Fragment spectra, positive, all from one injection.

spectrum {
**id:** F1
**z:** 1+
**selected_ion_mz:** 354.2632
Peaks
• peak 99.0438 37 (C5H7O2+)
• peak 109.1009 48 (C8H13+)
• peak 119.0852 87 (C9H11+)
• peak 121.1008 99 (C9H13+)
• peak 133.1008 40 (C10H13+)
• peak 147.1164 38 (C11H15+)
• peak 161.1320 100 (C12H17+)
• peak 193.1217 37 (C12H17O2+)
• peak 261.1840 34 (C17H25O2+)
• peak 301.2148 36 (C20H29O2+)
}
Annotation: Ion formula C20H36NO4+; adduct and structure open. (p = 1.00). tR 4.1 min.

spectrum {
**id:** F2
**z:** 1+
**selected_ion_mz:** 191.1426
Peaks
• peak 105.0697 3
• peak 107.0853 10 (C8H11+)
• peak 109.1010 4 (C8H13+)
• peak 121.1010 8 (C9H13+)
• peak 133.1009 100 (C10H13+)
• peak 135.0801 3
• peak 137.0958 19 (C9H13O+)
• peak 149.1322 12 (C11H17+)
• peak 173.1321 7 (C13H17+)
• peak 191.1426 9 (C13H19O+ (precursor))
}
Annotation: Ion formula C13H19O+; adduct and structure open. (p = 1.00). tR 3.0 min.

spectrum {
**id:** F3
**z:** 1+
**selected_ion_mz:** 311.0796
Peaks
• peak 92.0492 5 (C6H6N+ (piece *c1ccc(N)cc1))
• peak 108.0442 44 (C6H6NO+)
• peak 155.0686 6
• peak 156.0110 71 (C6H6NO2S+ (piece *S(=O)(=O)c1ccc(N)cc1))
• peak 156.0765 86 (C6H10N3O2+ (piece *Nc1cc(OC)nc(OC)n1))
• peak 173.0580 4
• peak 218.0226 14 (C6H8N3O4S+ (piece *S(=O)(=O)Nc1cc(OC)nc(OC)n1))
• peak 230.0792 4
• peak 245.1028 24 (C12H13N4O2+)
• peak 311.0797 100 (C12H15N4O4S+ (precursor))
}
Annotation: Neutral formula C12H14N4O4S ([M+H]+); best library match Sulfadimethoxine, SMILES COc1cc(NS(=O)(=O)c2ccc(N)cc2)nc(OC)n1. tR 2.9 min.

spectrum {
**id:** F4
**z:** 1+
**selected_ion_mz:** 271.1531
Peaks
• peak 81.0699 40 (C6H9+)
• peak 93.0697 54 (C7H9+)
• peak 121.0646 75 (C8H9O+)
• peak 147.1165 80 (C11H15+)
• peak 165.1272 49 (C11H17O+)
• peak 175.1115 38 (C12H15O+)
• peak 189.1269 42 (C13H17O+)
• peak 199.1111 39 (C14H15O+)
• peak 217.1220 100 (C14H17O2+)
• peak 235.1323 56 (C14H19O3+)
}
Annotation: Ion formula C14H23O5+; adduct and structure open. (p = 0.99). tR 3.0 min.

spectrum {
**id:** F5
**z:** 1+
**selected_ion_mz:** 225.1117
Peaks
• peak 93.0333 5 (C6H5O+)
• peak 111.0438 82 (C6H7O2+)
• peak 139.0750 36 (C8H11O2+)
• peak 167.0700 100 (C9H11O3+)
• peak 225.1137 2 (C12H17O4+ (precursor))
}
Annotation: Ion formula C12H17O4+; adduct and structure open. (p = 1.00). tR 3.1 min.

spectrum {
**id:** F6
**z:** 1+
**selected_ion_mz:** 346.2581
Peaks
• peak 81.0699 42 (C6H9+)
• peak 93.0698 24 (C7H9+)
• peak 95.0854 26 (C7H11+)
• peak 107.0854 41 (C8H11+)
• peak 109.1010 61 (C8H13+)
• peak 133.1009 26 (C10H13+)
• peak 155.1064 34 (C9H15O2+)
• peak 173.1171 100 (C9H17O3+)
• peak 195.1376 30
• peak 275.1998 62 (C18H27O2+)
}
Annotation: Likely formula C18H32O5 ([M+NH4]+, ion C18H36NO5+). (p = 0.99). tR 3.3 min.

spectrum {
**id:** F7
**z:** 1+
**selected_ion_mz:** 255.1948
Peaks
• peak 81.0699 75 (C6H9+)
• peak 93.0697 60 (C7H9+)
• peak 95.0854 51 (C7H11+)
• peak 97.0646 48 (C6H9O+)
• peak 107.0853 56 (C8H11+)
• peak 109.1010 82 (C8H13+)
• peak 119.0854 48 (C9H11+)
• peak 121.1010 100 (C9H13+)
• peak 161.1322 46 (C12H17+)
• peak 195.1376 61 (C12H19O2+)
}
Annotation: Ion formula C15H27O3+; adduct and structure open. (p = 1.00). tR 2.9 min.

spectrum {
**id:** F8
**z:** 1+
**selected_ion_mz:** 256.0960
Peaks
• peak 115.0538 3
• peak 165.0696 16 (C13H9+)
• peak 167.0728 4
• peak 180.0802 7 (C13H10N+)
• peak 182.0961 100 (C13H12N+)
• peak 210.0909 40 (C14H12NO+)
• peak 228.1015 85 (C14H14NO2+)
• peak 256.0962 3 (C15H14NO3+ (precursor))
}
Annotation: Likely formula C15H13NO3 ([M+H]+, ion C15H14NO3+). (p = 0.80). tR 3.3 min.
Possible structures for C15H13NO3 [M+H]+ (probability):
  O=Cc1ccc2n1C(Cc1ccccc1)C(=O)OC2 (31%)
  not listed (69%)

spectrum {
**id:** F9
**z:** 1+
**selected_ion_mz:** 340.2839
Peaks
• peak 95.0853 100 (C7H11+)
• peak 107.0852 67 (C8H11+)
• peak 119.0852 51 (C9H11+)
• peak 121.1008 58 (C9H13+)
• peak 123.1165 56 (C9H15+)
• peak 133.1008 78 (C10H13+)
• peak 135.1164 73 (C10H15+)
• peak 147.1164 61 (C11H15+)
• peak 269.2254 61 (C20H29+)
• peak 287.2358 82 (C20H31O+)
}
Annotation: Likely formula C20H34O3 ([M+NH4]+, ion C20H38NO3+). (p = 0.98). tR 4.1 min.

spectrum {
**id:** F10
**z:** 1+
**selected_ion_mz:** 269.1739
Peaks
• peak 81.0698 46 (C6H9+)
• peak 83.0491 86 (C5H7O+)
• peak 97.0646 88 (C6H9O+)
• peak 101.0595 34 (C5H9O2+)
• peak 107.0853 38 (C8H11+)
• peak 109.1009 100 (C8H13+)
• peak 115.0751 38 (C6H11O2+)
• peak 119.0853 36 (C9H11+)
• peak 121.1009 83 (C9H13+)
• peak 127.1114 40 (C8H15O+)
}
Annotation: Ion formula C15H25O4+; adduct and structure open. (p = 1.00). tR 3.6 min.

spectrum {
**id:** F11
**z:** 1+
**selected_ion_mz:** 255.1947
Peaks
• peak 81.0699 88 (C6H9+)
• peak 93.0697 64 (C7H9+)
• peak 95.0854 58 (C7H11+)
• peak 97.0646 52 (C6H9O+)
• peak 107.0853 58 (C8H11+)
• peak 109.1010 94 (C8H13+)
• peak 121.1009 100 (C9H13+)
• peak 157.1221 45 (C9H17O2+)
• peak 161.1322 61 (C12H17+)
• peak 195.1375 71 (C12H19O2+)
}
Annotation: Ion formula C15H27O3+; adduct and structure open. (p = 1.00). tR 3.6 min.

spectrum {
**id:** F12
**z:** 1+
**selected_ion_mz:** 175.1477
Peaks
• peak 81.0698 7 (C6H9+)
• peak 91.0539 3 (C7H7+)
• peak 95.0853 4 (C7H11+)
• peak 105.0697 14 (C8H9+)
• peak 119.0853 55 (C9H11+)
• peak 131.0852 2 (C10H11+)
• peak 133.1009 57 (C10H13+)
• peak 147.1165 8 (C11H15+)
• peak 160.1244 2
• peak 175.1478 100 (C13H19+ (precursor))
}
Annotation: Ion formula C13H19+; adduct and structure open. (p = 1.00). tR 3.0 min.

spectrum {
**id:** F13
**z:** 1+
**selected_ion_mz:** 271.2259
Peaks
• peak 81.0699 83 (C6H9+)
• peak 83.0855 67 (C6H11+)
• peak 95.0854 100 (C7H11+)
• peak 97.1010 85 (C7H13+)
• peak 109.1010 58 (C8H13+)
• peak 121.1010 63 (C9H13+)
• peak 133.1010 48 (C10H13+)
• peak 135.0027 50
• peak 135.1165 62 (C10H15+)
• peak 217.1949 59 (C16H25+)
}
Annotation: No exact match. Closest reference: 12-Hydroxy lauric acid, O=C(O)CCCCCCCCCCCO ([M+H]+ 217.1798), shifted by +54.0470 (+C4H6). 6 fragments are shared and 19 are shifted. Formula C16H30O3, [M+H]+. The formula is firmer than the structure. tR 3.6 min.

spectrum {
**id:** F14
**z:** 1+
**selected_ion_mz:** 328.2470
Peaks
• peak 93.0697 60 (C7H9+)
• peak 95.0853 57 (C7H11+)
• peak 107.0853 54 (C8H11+)
• peak 109.1010 47 (C8H13+)
• peak 119.0853 100 (C9H11+)
• peak 121.1009 79 (C9H13+)
• peak 133.1009 35 (C10H13+)
• peak 161.1322 62 (C12H17+)
• peak 275.1997 94 (C18H27O2+)
• peak 293.2100 35 (C18H29O3+)
}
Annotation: Ion formula C18H34NO4+; adduct and structure open. (p = 0.99). tR 3.9 min.

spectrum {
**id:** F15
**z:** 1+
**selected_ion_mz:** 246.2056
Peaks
• peak 81.0699 30 (C6H9+)
• peak 83.0855 21 (C6H11+)
• peak 93.0698 25 (C7H9+)
• peak 95.0853 78 (C7H11+)
• peak 101.0595 17 (C5H9O2+)
• peak 107.0853 12 (C8H11+)
• peak 109.1010 15 (C8H13+)
• peak 113.0959 100 (C7H13O+)
• peak 115.0751 45 (C6H11O2+)
• peak 151.1479 13 (C11H19+)
}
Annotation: Ion formula C13H28NO3+; adduct and structure open. (p = 1.00). tR 3.1 min.

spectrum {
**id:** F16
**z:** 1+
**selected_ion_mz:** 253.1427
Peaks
• peak 81.0698 48 (C6H9+)
• peak 93.0697 85 (C7H9+)
• peak 95.0489 57 (C6H7O+)
• peak 107.0853 70 (C8H11+)
• peak 121.0645 85 (C8H9O+)
• peak 147.1165 67 (C11H15+)
• peak 189.1633 52
• peak 193.1582 56
• peak 217.1220 100 (C14H17O2+)
• peak 235.1322 63 (C14H19O3+)
}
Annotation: Ion formula C14H21O4+; adduct and structure open. (p = 1.00). tR 3.0 min.

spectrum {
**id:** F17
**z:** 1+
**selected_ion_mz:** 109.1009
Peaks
• peak 79.0542 13 (C6H7+)
• peak 81.0335 5
• peak 81.0699 37 (C6H9+)
• peak 85.9764 1
• peak 86.0063 6
• peak 91.0538 1
• peak 107.0854 4
• peak 109.1010 100 (C8H13+ (precursor))
}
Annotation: Ion formula C8H13+; adduct and structure open. (p = 1.00). tR 3.0 min.

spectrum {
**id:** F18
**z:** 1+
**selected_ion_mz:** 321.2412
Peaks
• peak 81.0698 100 (C6H9+)
• peak 95.0853 75 (C7H11+)
• peak 107.0853 93 (C8H11+)
• peak 109.1010 89 (C8H13+)
• peak 119.0853 74 (C9H11+)
• peak 121.1009 96 (C9H13+)
• peak 127.1115 58 (C8H15O+)
• peak 133.1009 71 (C10H13+)
• peak 135.1165 80 (C10H15+)
• peak 189.1633 67 (C14H21+)
}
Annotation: Ion formula C20H33O3+; adduct and structure open. (p = 1.00). tR 3.9 min.

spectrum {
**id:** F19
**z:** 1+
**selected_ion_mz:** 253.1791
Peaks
• peak 81.0699 50 (C6H9+)
• peak 85.0647 46 (C5H9O+)
• peak 109.1009 51 (C8H13+)
• peak 119.0853 52 (C9H11+)
• peak 121.1009 100 (C9H13+)
• peak 127.0751 56 (C7H11O2+)
• peak 159.1166 36 (C12H15+)
• peak 175.1477 40 (C13H19+)
• peak 199.1479 29 (C15H19+)
• peak 235.1688 43 (C15H23O2+)
}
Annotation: Ion formula C15H25O3+; adduct and structure open. (p = 1.00). tR 4.1 min.

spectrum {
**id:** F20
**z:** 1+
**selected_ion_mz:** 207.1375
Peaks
• peak 95.0853 7 (C7H11+)
• peak 105.0696 5 (C8H9+)
• peak 123.0801 29 (C8H11O+)
• peak 133.0645 5 (C9H9O+)
• peak 151.0751 16 (C9H11O2+)
• peak 161.1322 8 (C12H17+)
• peak 171.1165 9 (C13H15+)
• peak 174.1036 6
• peak 189.1270 100 (C13H17O+)
• peak 207.1375 42 (C13H19O2+ (precursor))
}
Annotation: Ion formula C13H19O2+; adduct and structure open. (p = 1.00). tR 3.0 min.

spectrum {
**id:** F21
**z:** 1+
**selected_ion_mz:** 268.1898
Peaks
• peak 107.0854 44 (C8H11+)
• peak 119.0853 56 (C9H11+)
• peak 121.0647 51 (C8H9O+)
• peak 121.1009 54 (C9H13+)
• peak 133.1009 51 (C10H13+)
• peak 173.1323 53 (C13H17+)
• peak 175.1117 47 (C12H15O+)
• peak 187.1476 43 (C14H19+)
• peak 215.1431 60 (C15H19O+)
• peak 233.1534 100 (C15H21O2+)
}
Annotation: Likely formula C15H22O3 ([M+NH4]+, ion C15H26NO3+). (p = 0.95). tR 4.0 min.

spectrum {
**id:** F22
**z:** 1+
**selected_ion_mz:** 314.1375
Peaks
• peak 93.0697 3 (C7H9+)
• peak 117.0332 3 (C8H5O+)
• peak 121.0645 40 (C8H9O+ (piece *CCc1ccc(O)cc1))
• peak 145.0281 36 (C9H5O2+)
• peak 156.0767 2
• peak 157.0803 2
• peak 177.0543 100 (C10H9O3+ feruloyl acylium)
• peak 314.1373 18 (C18H20NO4+ (precursor))
}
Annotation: feruloyltyramine, C18H19NO4, [M+H]+, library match (level 2). SMILES COc1cc(C=CC(=O)NCCc2ccc(O)cc2)ccc1O. tR 2.9 min.

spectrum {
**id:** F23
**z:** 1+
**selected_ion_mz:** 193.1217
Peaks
• peak 91.0540 9 (C7H7+)
• peak 93.0697 16 (C7H9+)
• peak 99.0439 55 (C5H7O2+)
• peak 105.0697 48 (C8H9+)
• peak 119.0853 30 (C9H11+)
• peak 133.1009 100 (C10H13+)
• peak 147.1165 37 (C11H15+)
• peak 157.1009 17 (C12H13+)
• peak 175.1114 24 (C12H15O+)
• peak 193.1219 24 (C12H17O2+ (precursor))
}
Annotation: Ion formula C12H17O2+; adduct and structure open. (p = 1.00). tR 4.1 min.

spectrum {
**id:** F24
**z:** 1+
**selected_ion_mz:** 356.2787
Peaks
• peak 81.0698 82 (C6H9+)
• peak 95.0853 70 (C7H11+)
• peak 107.0852 86 (C8H11+)
• peak 109.1009 100 (C8H13+)
• peak 119.0853 71 (C9H11+)
• peak 121.1008 93 (C9H13+)
• peak 123.1166 72 (C9H15+)
• peak 133.1008 66 (C10H13+)
• peak 135.1165 59 (C10H15+)
• peak 303.2303 75 (C20H31O2+)
}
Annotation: Ion formula C20H38NO4+; adduct and structure open. Likely class: Prenol lipids. (p = 1.00). tR 3.9 min.

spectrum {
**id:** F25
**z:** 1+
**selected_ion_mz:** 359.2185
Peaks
• peak 119.0852 1
• peak 121.1010 1
• peak 165.0519 1
• peak 177.0883 1
• peak 219.1352 39 (C12H20NaO2+)
• peak 297.2179 4 (C19H30NaO+)
• peak 341.2081 22 (C20H30NaO3+)
• peak 359.2187 100 (C20H32NaO4+ (precursor))
}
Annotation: Likely formula C20H32O4 ([M+Na]+, ion C20H32NaO4+). (p = 0.98). tR 4.1 min.

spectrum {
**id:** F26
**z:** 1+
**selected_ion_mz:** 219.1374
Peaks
• peak 105.0696 9 (C8H9+)
• peak 131.0853 10 (C10H11+)
• peak 133.1009 100 (C10H13+)
• peak 137.0957 9 (C9H13O+)
• peak 145.1008 15 (C11H13+)
• peak 161.1321 11 (C12H17+)
• peak 165.1271 50 (C11H17O+)
• peak 173.1321 47 (C13H17+)
• peak 191.1426 31 (C13H19O+)
• peak 219.1379 9 (C14H19O2+ (precursor))
}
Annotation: Ion formula C14H19O2+; adduct and structure open. (p = 1.00). tR 3.5 min.

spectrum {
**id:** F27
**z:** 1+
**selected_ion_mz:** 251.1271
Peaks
• peak 105.0698 4 (C8H9+)
• peak 107.0854 4 (C8H11+)
• peak 135.0438 9 (C8H7O2+)
• peak 145.1008 4 (C11H13+)
• peak 149.0595 20 (C9H9O2+)
• peak 159.1166 9 (C12H15+)
• peak 187.1113 9 (C13H15O+)
• peak 191.1063 100 (C12H15O2+)
• peak 209.1168 7 (C12H17O3+)
• peak 251.1277 7 (C14H19O4+ (precursor))
}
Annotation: Likely formula C14H18O4 ([M+H]+, ion C14H19O4+). (p = 0.80). tR 3.3 min.

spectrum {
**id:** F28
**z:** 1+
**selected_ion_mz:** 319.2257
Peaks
• peak 105.0697 59 (C8H9+)
• peak 107.0853 64 (C8H11+)
• peak 109.1010 100 (C8H13+)
• peak 119.0853 83 (C9H11+)
• peak 121.1010 60 (C9H13+)
• peak 133.1009 94 (C10H13+)
• peak 145.1009 84 (C11H13+)
• peak 147.1165 86 (C11H15+)
• peak 159.1165 63 (C12H15+)
• peak 301.2147 75 (C20H29O2+)
}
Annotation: Ion formula C20H31O3+; adduct and structure open. (p = 1.00). tR 3.5 min.

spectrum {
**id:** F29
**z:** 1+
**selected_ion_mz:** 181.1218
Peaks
• peak 81.0698 2 (C6H9+)
• peak 93.0697 3 (C7H9+)
• peak 95.0853 5 (C7H11+)
• peak 107.0853 10 (C8H11+)
• peak 121.1009 6 (C9H13+)
• peak 135.1165 22 (C10H15+)
• peak 139.0750 4 (C8H11O2+)
• peak 145.1008 5 (C11H13+)
• peak 163.1114 18 (C11H15O+)
• peak 181.1218 100 (C11H17O2+ (precursor))
}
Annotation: Dihydroactinidiolide, C11H16O2, [M+H]+, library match (level 2). SMILES CC1(C)CCCC2(C)OC(=O)C=C12 Isomers are not excluded. tR 3.5 min.

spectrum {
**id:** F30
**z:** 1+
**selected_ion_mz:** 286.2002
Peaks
• peak 83.0491 77 (C5H7O+)
• peak 97.0646 61 (C6H9O+)
• peak 101.0595 40 (C5H9O2+)
• peak 109.1010 100 (C8H13+)
• peak 115.0751 49 (C6H11O2+)
• peak 119.0853 36 (C9H11+)
• peak 121.1009 94 (C9H13+)
• peak 127.1115 51 (C8H15O+)
• peak 187.1477 36 (C14H19+)
• peak 251.1636 64 (C15H23O3+)
}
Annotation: Ion formula C15H28NO4+; adduct and structure open. (p = 0.93). tR 3.6 min.

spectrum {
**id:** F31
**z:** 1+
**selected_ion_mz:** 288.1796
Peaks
• peak 93.0697 36 (C7H9+)
• peak 121.0645 66 (C8H9O+)
• peak 147.1165 53 (C11H15+)
• peak 165.1271 35 (C11H17O+)
• peak 175.1114 32 (C12H15O+)
• peak 189.1269 37 (C13H17O+)
• peak 193.1219 30 (C12H17O2+)
• peak 199.1112 36 (C14H15O+)
• peak 217.1219 100 (C14H17O2+)
• peak 235.1323 74 (C14H19O3+)
}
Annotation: Likely formula C14H22O5 ([M+NH4]+, ion C14H26NO5+). (p = 0.97). tR 3.0 min.

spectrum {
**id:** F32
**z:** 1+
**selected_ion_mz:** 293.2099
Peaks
• peak 95.0853 16 (C7H11+)
• peak 107.0853 17 (C8H11+)
• peak 109.1010 18 (C8H13+)
• peak 121.1009 36 (C9H13+)
• peak 123.0437 21 (C7H7O2+)
• peak 149.0958 14 (C10H13O+)
• peak 173.1321 14 (C13H17+)
• peak 179.1063 22 (C11H15O2+)
• peak 275.1997 50 (C18H27O2+)
• peak 293.2100 100 (C18H29O3+ (precursor))
}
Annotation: Ion formula C18H29O3+; adduct and structure open. (p = 1.00). tR 3.6 min.

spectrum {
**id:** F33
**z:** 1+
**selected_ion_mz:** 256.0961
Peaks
• peak 115.0539 3
• peak 165.0696 15 (C13H9+)
• peak 167.0728 3
• peak 180.0804 6 (C13H10N+)
• peak 182.0961 100 (C13H12N+)
• peak 210.0909 42 (C14H12NO+)
• peak 228.1016 100 (C14H14NO2+)
• peak 256.0963 4 (C15H14NO3+ (precursor))
}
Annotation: Likely formula C15H13NO3 ([M+H]+, ion C15H14NO3+). (p = 0.80). tR 2.9 min.
Possible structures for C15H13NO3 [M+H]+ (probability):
  O=Cc1ccc2n1C(Cc1ccccc1)C(=O)OC2 (31%)
  not listed (69%)

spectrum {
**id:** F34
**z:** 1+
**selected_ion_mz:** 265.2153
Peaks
• peak 81.0698 21 (C6H9+)
• peak 85.0647 100 (C5H9O+)
• peak 93.0697 20 (C7H9+)
• peak 95.0853 30 (C7H11+)
• peak 105.0697 57 (C8H9+)
• peak 107.0853 64 (C8H11+)
• peak 109.1010 14 (C8H13+)
• peak 111.0802 24 (C7H11O+)
• peak 119.0853 15 (C9H11+)
• peak 147.1165 39 (C11H15+)
}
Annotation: Ion formula C17H29O2+; adduct and structure open. (p = 0.99). tR 3.2 min.

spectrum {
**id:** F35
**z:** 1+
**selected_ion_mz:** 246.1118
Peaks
• peak 94.0286 4
• peak 123.0437 26 (C7H7O2+)
• peak 133.0281 8 (C8H5O2+)
• peak 137.0231 4 (C7H5O3+)
• peak 151.0751 100 (C9H11O2+)
• peak 165.0543 20 (C9H9O3+)
• peak 179.0700 2
• peak 246.1118 12 (C14H16NO3+ (precursor))
}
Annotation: Ion formula C14H16NO3+; adduct and structure open. (p = 1.00). tR 3.2 min.

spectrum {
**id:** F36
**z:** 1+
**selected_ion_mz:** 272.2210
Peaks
• peak 81.0698 67 (C6H9+)
• peak 93.0697 49 (C7H9+)
• peak 95.0853 45 (C7H11+)
• peak 107.0853 42 (C8H11+)
• peak 109.1009 79 (C8H13+)
• peak 121.1009 100 (C9H13+)
• peak 127.1114 66 (C8H15O+)
• peak 137.1321 51 (C10H17+)
• peak 161.1321 54 (C12H17+)
• peak 177.1634 65 (C13H21+)
}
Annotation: Ion formula C15H30NO3+; adduct and structure open. (p = 1.00). tR 3.5 min.

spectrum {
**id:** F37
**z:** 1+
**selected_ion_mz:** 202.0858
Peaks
• peak 95.0490 100 (C6H7O+)
• peak 108.0442 6 (C6H6NO+)
• peak 132.0804 5 (C9H10N+)
• peak 159.0673 4
• peak 160.0754 40 (C10H10NO+)
• peak 160.1200 5
• peak 174.0911 23 (C11H12NO+)
• peak 184.0753 7 (C12H10NO+)
• peak 184.1327 5
• peak 202.0860 23 (C12H12NO2+ (precursor))
}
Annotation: Ion formula C12H12NO2+; adduct and structure open. (p = 0.99). tR 2.8 min.

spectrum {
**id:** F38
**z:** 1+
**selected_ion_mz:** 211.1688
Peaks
• peak 95.0853 32 (C7H11+)
• peak 107.0852 20 (C8H11+)
• peak 109.1009 100 (C8H13+)
• peak 119.0852 26
• peak 133.1008 23 (C10H13+)
• peak 135.1163 92 (C10H15+)
• peak 137.0956 19 (C9H13O+)
• peak 151.1477 16 (C11H19+)
• peak 175.1477 31 (C13H19+)
• peak 193.1581 26 (C13H21O+)
}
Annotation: Ion formula C13H23O2+; adduct and structure open. (p = 1.00). tR 3.0 min.

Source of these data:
Mass spectrometer: Q Exactive
Study design: Extracts of about 1000 human tooth powders were profiled by LC-MS/MS. Most teeth were sorted by colour scale, and some were stained with coffee, tea, wine or tobacco extract and compared with stain controls.
Material: tobacco stain extract
Method: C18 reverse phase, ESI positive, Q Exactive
Run type: standard
Extract: methanol-water (1:1)
Dataset: phase2 1000 teeth
